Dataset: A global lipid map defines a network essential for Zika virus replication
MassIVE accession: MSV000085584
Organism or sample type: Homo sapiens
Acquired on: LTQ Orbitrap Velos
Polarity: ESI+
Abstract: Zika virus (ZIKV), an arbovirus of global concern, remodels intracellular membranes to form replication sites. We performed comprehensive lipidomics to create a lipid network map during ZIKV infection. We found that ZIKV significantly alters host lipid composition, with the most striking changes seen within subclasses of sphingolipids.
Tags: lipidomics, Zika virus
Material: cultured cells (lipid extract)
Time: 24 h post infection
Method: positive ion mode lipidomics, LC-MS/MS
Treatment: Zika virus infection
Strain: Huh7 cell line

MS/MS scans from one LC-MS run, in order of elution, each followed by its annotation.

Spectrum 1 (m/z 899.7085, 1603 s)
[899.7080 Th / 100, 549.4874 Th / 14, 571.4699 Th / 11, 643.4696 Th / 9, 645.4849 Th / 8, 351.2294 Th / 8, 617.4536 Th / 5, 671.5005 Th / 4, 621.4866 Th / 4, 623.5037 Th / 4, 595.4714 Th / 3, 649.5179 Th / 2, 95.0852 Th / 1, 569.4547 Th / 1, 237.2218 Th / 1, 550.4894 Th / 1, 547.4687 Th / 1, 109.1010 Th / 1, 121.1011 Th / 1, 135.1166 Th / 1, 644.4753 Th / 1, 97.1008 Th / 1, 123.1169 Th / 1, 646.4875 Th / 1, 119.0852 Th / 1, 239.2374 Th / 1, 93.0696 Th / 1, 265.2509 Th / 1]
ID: Best ion formula, uncertain: C57H96NaO6+.

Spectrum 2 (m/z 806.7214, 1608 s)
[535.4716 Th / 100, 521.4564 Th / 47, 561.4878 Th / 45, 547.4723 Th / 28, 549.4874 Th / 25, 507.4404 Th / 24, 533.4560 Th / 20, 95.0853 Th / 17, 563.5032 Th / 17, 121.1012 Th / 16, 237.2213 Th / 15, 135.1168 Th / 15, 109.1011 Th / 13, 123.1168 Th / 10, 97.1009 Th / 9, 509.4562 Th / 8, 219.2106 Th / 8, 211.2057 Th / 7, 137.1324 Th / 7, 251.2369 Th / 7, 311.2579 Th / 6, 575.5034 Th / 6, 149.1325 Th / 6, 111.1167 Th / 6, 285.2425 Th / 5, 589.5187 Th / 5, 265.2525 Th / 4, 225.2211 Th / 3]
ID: Level 3: TG 47:2 | C50H92O6 | [M+NH4]+.

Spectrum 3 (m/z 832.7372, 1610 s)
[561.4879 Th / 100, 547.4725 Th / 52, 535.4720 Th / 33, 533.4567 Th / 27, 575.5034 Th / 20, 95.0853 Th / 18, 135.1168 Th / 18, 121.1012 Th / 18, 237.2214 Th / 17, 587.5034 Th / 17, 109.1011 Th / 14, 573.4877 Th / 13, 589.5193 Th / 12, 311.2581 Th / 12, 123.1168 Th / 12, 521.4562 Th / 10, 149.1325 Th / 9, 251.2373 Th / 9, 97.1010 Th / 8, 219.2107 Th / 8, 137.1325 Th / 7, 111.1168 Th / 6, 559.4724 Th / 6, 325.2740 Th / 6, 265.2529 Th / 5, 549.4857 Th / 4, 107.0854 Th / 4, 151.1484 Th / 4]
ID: triacylglycerol; TG 49:3; C52H94O6; [M+NH4]+.

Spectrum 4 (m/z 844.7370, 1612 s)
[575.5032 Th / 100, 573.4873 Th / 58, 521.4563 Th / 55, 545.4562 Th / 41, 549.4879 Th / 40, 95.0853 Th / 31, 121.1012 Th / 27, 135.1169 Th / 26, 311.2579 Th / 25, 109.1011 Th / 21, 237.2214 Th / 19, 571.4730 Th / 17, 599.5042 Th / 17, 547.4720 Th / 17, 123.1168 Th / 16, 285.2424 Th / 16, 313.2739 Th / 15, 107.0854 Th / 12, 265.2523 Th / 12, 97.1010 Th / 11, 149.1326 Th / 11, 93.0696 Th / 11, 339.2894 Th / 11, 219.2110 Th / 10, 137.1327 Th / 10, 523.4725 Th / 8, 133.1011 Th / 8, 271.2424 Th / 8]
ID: Level 3: TG 50:4 | C53H94O6 | [M+NH4]+.

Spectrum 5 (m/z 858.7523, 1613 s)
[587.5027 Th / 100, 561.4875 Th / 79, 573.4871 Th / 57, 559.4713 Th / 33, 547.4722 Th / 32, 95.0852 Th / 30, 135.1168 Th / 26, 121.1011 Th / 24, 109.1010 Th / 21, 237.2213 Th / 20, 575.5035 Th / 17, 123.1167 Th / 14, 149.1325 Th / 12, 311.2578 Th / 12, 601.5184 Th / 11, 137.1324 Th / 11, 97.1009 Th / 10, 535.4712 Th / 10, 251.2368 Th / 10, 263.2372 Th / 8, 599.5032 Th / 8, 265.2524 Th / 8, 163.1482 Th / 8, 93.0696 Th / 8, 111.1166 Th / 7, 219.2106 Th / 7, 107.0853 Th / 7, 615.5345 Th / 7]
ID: Level 3: TG 51:4 | C54H96O6 | [M+NH4]+.

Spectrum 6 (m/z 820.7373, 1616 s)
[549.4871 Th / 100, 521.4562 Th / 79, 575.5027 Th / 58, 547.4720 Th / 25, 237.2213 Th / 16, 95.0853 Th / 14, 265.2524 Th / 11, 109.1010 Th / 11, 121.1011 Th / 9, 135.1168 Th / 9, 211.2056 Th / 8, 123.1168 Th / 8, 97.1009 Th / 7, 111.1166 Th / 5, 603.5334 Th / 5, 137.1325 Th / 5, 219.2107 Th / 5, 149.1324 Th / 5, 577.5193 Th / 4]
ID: [M+NH4]+ of TG 48:2, C51H94O6 (rule-based lipid annotation). Sum composition; the individual chains are not resolved.

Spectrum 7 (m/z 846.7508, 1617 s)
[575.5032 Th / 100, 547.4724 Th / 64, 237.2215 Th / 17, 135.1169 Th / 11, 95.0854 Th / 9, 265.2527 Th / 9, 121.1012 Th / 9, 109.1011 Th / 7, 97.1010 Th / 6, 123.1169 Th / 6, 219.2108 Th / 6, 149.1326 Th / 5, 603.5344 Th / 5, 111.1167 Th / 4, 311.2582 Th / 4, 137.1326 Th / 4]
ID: triacylglycerol; TG 50:3; C53H96O6; [M+NH4]+.

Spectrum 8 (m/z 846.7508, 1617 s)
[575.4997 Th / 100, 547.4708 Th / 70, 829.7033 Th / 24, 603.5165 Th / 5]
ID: triacylglycerol; TG 50:3; C53H96O6; [M+NH4]+.

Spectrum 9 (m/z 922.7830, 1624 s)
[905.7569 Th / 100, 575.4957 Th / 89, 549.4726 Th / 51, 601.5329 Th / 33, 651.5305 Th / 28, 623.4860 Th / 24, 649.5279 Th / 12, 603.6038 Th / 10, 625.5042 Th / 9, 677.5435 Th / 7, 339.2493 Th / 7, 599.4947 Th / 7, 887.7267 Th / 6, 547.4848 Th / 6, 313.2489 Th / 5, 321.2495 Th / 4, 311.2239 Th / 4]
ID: The ion is C59H104NO6+. Estimated probability 0.99.

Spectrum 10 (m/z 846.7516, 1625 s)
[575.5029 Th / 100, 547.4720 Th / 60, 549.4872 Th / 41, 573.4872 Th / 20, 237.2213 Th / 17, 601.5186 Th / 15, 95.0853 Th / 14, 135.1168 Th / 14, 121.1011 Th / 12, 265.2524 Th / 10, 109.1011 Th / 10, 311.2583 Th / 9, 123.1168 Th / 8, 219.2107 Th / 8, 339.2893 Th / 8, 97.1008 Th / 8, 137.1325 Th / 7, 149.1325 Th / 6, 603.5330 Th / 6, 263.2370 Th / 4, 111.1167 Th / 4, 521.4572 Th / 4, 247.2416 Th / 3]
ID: Lipid: TG 50:3 (C53H96O6, [M+NH4]+). Only the total of carbons and double bonds is known.

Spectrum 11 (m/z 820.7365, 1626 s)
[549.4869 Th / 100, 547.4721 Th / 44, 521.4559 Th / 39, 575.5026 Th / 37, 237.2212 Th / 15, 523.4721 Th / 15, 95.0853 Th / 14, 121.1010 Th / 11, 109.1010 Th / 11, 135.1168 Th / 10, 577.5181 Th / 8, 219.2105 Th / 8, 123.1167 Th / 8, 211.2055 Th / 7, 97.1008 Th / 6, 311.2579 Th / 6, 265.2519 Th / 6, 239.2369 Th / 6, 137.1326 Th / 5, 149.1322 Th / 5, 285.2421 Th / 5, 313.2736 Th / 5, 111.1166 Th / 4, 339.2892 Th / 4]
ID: [M+NH4]+ of TG 48:2, C51H94O6 (rule-based lipid annotation).

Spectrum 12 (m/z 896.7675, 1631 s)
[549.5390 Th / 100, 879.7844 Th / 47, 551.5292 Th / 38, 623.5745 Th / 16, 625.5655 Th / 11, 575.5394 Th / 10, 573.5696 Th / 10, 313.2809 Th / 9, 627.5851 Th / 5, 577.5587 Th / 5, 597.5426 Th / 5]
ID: The ion is C57H102NO6+. Class: Glycerolipids. Estimated probability 0.94.

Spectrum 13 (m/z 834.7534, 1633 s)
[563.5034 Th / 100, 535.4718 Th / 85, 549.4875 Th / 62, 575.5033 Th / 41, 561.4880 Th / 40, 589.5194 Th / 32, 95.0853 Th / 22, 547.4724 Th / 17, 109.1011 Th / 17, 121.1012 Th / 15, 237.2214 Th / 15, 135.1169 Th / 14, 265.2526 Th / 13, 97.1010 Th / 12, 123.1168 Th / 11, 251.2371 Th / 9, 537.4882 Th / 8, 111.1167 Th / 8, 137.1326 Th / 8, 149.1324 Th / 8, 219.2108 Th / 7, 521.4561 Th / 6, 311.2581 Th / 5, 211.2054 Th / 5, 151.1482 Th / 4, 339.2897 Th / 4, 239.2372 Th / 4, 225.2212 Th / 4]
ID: Level 3: TG 49:2 | C52H96O6 | [M+NH4]+.

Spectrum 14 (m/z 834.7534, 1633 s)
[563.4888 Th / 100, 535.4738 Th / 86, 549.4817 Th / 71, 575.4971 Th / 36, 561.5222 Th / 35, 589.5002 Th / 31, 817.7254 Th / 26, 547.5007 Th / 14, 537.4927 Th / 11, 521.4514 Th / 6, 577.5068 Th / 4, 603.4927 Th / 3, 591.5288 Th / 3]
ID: The ion is C52H100NO6+. Estimated probability 0.97.

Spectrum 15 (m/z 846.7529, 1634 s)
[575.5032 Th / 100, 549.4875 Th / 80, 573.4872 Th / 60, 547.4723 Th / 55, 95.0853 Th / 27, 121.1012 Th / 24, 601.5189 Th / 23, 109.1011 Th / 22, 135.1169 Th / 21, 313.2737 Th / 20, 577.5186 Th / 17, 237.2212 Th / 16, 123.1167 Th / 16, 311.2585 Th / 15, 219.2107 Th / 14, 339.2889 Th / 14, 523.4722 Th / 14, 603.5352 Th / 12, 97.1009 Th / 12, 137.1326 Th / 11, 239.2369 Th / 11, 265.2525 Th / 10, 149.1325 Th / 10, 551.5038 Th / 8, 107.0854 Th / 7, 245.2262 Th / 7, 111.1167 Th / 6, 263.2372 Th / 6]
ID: Lipid: TG 50:3 (C53H96O6, [M+NH4]+).

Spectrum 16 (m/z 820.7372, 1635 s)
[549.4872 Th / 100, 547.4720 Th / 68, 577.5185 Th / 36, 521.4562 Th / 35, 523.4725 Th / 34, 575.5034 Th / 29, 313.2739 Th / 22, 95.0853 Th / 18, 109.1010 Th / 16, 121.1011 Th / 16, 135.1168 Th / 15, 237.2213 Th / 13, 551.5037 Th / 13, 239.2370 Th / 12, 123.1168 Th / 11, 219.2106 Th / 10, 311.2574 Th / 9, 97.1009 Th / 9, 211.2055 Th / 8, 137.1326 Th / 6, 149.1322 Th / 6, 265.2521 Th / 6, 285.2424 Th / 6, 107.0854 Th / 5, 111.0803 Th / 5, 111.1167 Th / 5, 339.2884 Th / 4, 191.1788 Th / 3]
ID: [M+NH4]+ of TG 48:2, C51H94O6 (rule-based lipid annotation).

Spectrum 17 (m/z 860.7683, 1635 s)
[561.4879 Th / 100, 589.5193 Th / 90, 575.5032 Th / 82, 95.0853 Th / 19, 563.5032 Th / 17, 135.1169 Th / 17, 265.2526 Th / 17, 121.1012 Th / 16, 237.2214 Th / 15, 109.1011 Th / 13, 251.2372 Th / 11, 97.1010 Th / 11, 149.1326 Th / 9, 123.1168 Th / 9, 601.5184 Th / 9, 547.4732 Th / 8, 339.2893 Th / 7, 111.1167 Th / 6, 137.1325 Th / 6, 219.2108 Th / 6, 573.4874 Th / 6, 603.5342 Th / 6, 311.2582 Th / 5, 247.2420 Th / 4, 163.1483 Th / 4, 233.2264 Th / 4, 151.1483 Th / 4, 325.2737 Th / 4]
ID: triacylglycerol; TG 51:3; C54H98O6; [M+NH4]+. Sum composition; the individual chains are not resolved.

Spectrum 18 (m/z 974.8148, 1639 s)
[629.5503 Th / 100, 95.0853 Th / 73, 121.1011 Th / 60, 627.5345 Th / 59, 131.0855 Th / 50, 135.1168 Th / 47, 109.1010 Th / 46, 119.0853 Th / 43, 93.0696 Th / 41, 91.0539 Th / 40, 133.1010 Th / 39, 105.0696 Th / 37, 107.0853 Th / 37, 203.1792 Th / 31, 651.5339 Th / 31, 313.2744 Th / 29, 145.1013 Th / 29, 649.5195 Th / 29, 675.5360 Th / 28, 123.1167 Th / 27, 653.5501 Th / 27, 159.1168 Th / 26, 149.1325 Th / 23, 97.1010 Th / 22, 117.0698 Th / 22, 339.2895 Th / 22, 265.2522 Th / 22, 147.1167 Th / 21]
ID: Level 3: TG 60:9 | C63H104O6 | [M+NH4]+.

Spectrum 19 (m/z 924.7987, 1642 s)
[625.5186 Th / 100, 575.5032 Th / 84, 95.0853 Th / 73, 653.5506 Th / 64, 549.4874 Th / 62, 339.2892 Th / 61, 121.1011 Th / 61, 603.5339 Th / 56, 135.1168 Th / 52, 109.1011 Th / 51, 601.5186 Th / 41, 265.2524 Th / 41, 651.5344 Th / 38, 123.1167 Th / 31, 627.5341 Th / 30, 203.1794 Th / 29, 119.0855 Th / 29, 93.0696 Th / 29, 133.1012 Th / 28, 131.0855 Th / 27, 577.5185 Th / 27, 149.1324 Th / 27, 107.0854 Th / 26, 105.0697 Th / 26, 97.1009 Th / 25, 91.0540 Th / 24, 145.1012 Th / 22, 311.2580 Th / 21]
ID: Lipid: TG 56:6 (C59H102O6, [M+NH4]+). Sum composition; the individual chains are not resolved.

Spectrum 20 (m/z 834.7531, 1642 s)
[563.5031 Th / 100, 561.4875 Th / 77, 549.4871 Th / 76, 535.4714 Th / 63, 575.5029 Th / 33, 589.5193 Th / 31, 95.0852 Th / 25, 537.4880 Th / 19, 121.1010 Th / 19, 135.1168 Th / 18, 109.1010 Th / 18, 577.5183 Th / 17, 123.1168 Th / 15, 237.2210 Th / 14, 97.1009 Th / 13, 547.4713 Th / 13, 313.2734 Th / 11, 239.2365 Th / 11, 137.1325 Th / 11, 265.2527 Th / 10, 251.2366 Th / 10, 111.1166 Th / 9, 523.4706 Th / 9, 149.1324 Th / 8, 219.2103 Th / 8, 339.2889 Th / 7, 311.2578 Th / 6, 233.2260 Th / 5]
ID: Lipid: TG 49:2 (C52H96O6, [M+NH4]+).

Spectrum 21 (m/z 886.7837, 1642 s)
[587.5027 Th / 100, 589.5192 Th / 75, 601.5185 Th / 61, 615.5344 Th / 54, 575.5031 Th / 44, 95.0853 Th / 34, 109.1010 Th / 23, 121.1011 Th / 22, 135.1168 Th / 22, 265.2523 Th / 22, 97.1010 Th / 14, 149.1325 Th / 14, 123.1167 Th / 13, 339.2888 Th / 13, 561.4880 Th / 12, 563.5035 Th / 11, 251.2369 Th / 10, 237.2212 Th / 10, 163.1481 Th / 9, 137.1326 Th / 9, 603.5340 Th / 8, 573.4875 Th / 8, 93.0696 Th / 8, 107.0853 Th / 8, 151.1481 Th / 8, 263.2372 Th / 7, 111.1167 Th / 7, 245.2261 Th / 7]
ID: Lipid: TG 53:4 (C56H100O6, [M+NH4]+).

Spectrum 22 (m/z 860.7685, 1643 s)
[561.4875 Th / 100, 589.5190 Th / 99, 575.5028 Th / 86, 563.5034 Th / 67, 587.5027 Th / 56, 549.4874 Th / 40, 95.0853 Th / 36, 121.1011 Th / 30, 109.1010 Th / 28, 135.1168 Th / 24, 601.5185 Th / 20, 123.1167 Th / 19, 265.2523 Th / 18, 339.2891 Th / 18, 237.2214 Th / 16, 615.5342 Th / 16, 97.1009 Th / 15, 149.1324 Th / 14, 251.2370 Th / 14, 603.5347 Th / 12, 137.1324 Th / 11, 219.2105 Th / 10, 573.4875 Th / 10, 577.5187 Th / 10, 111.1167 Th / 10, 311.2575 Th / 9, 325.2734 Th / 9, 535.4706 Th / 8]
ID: Lipid: TG 51:3 (C54H98O6, [M+NH4]+). Only the total of carbons and double bonds is known.
